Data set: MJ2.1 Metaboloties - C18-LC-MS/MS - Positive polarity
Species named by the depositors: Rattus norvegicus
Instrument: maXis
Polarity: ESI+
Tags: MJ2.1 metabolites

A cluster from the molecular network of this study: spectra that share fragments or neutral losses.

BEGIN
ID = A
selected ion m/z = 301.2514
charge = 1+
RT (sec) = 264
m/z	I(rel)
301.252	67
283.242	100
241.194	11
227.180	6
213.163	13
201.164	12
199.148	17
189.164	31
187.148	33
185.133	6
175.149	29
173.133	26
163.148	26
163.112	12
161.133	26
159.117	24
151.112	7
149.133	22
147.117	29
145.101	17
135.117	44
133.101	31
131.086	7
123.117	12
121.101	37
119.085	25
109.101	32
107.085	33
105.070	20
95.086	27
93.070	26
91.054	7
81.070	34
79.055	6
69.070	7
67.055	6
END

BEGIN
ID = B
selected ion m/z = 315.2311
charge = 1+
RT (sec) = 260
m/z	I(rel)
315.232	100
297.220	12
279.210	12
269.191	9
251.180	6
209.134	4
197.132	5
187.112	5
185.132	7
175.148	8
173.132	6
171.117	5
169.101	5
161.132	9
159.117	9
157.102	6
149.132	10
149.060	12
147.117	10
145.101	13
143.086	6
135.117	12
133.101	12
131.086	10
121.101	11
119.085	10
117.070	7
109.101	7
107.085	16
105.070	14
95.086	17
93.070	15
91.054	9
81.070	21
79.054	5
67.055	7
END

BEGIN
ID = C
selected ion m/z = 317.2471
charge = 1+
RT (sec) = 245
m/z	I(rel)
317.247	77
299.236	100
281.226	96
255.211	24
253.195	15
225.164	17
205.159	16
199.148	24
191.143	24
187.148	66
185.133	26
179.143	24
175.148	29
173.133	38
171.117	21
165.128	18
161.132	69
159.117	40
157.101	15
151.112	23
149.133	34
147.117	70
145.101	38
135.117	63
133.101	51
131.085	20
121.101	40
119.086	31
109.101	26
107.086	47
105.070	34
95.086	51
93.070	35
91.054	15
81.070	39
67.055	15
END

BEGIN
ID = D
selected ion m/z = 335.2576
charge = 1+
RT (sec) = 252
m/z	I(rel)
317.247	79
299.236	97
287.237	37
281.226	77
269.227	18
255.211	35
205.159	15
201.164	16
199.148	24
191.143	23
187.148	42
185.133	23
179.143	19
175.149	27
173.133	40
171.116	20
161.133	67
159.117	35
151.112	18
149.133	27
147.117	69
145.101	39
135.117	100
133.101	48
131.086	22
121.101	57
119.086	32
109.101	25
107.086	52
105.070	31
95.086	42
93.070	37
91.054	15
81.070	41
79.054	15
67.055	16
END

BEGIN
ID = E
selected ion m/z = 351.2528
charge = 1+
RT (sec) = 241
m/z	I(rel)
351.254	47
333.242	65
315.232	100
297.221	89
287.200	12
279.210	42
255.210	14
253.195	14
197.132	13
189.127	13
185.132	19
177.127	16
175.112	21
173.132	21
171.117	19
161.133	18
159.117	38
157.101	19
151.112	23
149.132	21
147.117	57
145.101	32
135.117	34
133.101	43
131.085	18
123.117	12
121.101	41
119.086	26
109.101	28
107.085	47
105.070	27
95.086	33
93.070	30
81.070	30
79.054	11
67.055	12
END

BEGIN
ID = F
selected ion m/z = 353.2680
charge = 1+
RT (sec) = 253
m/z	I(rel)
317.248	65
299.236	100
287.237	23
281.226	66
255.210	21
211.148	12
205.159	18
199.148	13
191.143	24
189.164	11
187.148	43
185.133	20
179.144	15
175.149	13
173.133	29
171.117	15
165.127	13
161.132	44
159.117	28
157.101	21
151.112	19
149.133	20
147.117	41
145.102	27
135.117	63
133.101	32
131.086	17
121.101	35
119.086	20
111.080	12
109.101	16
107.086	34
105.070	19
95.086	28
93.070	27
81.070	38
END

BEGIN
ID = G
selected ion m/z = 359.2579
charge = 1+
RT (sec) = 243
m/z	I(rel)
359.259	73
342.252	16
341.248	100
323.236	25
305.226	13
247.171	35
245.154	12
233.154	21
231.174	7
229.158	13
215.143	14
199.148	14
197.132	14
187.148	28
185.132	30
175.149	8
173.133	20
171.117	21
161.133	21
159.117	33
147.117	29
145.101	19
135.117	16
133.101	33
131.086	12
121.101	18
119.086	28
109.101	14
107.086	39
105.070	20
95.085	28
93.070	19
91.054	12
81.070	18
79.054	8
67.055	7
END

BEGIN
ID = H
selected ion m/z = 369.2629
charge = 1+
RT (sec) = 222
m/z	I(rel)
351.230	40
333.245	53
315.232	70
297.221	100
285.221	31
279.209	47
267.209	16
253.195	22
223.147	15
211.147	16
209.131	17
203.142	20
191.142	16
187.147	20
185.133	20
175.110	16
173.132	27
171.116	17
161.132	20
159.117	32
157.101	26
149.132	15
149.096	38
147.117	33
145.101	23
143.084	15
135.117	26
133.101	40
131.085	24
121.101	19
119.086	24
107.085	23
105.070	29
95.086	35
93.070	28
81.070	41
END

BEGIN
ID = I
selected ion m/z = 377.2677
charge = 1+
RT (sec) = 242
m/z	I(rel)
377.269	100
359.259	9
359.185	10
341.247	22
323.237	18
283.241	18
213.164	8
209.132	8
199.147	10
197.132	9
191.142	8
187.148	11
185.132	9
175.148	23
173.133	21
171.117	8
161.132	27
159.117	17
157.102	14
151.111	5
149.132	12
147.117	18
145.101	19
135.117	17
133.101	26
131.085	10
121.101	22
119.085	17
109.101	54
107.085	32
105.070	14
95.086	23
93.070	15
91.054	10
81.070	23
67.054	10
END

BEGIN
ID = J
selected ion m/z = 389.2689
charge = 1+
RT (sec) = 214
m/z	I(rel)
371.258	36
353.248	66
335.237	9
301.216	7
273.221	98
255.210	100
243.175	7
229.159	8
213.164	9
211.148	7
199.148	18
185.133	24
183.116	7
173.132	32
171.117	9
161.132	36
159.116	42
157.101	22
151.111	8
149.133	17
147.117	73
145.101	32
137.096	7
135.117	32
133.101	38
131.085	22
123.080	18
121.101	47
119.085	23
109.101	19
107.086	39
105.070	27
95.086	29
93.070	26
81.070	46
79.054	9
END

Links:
D to F: +18.010, +H2O
C to D: +18.010, +H2O
D to E: +15.995, +O
D to I: +42.010, +C2H2O
D to J: +54.011, +C3H2O
F to H: +15.995, +O
A to C: +15.996, +O
C to G: +42.011, +C2H2O
B to C: +2.016, +H2

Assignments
D: Losses: H2O (water) to 317.247, H4O2 (two waters) to 299.236. Tentative: 11-Keto-pregnanediol (C21H34O3, [M+H]+), CC(O)C1CCC2C3CCC4CC(O)CCC4(C)C3C(=O)CC12C, or a close isomer. Class: Lipids and lipid-like molecules / Steroids and steroid derivatives.
F: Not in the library, but it fragments like Muricholic acid (CC(CCC(=O)O)C1CCC2C3C(O)C(O)C4CC(O)CCC4(C)C3CCC12C) offset by -56.0262 = -C3H4O. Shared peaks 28, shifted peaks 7. Ion C21H37O4+, neutral C21H36O4. The scaffold is a hypothesis.
C: Formula C21H32O2, ion [M+H]+. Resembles pregnenolone (CC(=O)C1CCC2C3CC=C4CC(O)CCC4(C)C3CCC12C) but not peak for peak; possibly an isomer. Compound class: Lipids and lipid-like molecules > Steroids and steroid derivatives.
E: Assigned ions: 333.242 C21H33O3+, 315.232 C21H31O2+, 297.221 C21H29O+, 147.117 C11H15+. C21H35O4+; most likely C21H34O4 as [M+H]+. No structure assigned. Likely class: Steroids and steroid derivatives.
I: Level 3: related to the [M+H]+ ion of Methyl Deoxycholate, COC(=O)CCC(C)C1CCC2C3CCC4CC(O)CCC4(C)C3CC(O)C12C, with -C2H6 (-30.0470 Da). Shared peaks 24, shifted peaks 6. Formula C23H36O4, [M+H]+. The link is tentative.
J: Best ion formula, uncertain: C24H37O4+.
H: Peaks explained: 315.232 C21H31O2+, 297.221 C21H29O+. C21H37O5+; most likely C21H36O5 as [M+H]+. No structure assigned.
A: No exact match. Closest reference: Androsterone, CC12CCC3C(CCC4CC(O)CCC43C)C1CCC2=O ([M+H-H2O]+ 273.2213), shifted by +28.0313 (+C2H4). 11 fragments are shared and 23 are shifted. Ion formula C21H33O+. Treat the relationship as a lead only.
G: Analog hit: a known compound | CC(CCC(=O)O)C1CCC2C3C(O)C(C)C4CC(O)CCC4(C)C3CC(O)C12C | [M+H-2H2O]+ | delta -28.0313 | -C2H4. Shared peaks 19, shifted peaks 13. That gives C23H35O3+. The scaffold is a hypothesis.
B: Fragment formulas: 107.085 C8H11+, 95.086 C7H11+, 81.070 C6H9+. Composition C21H31O2+; not identified further. Likely class: Steroids and steroid derivatives.
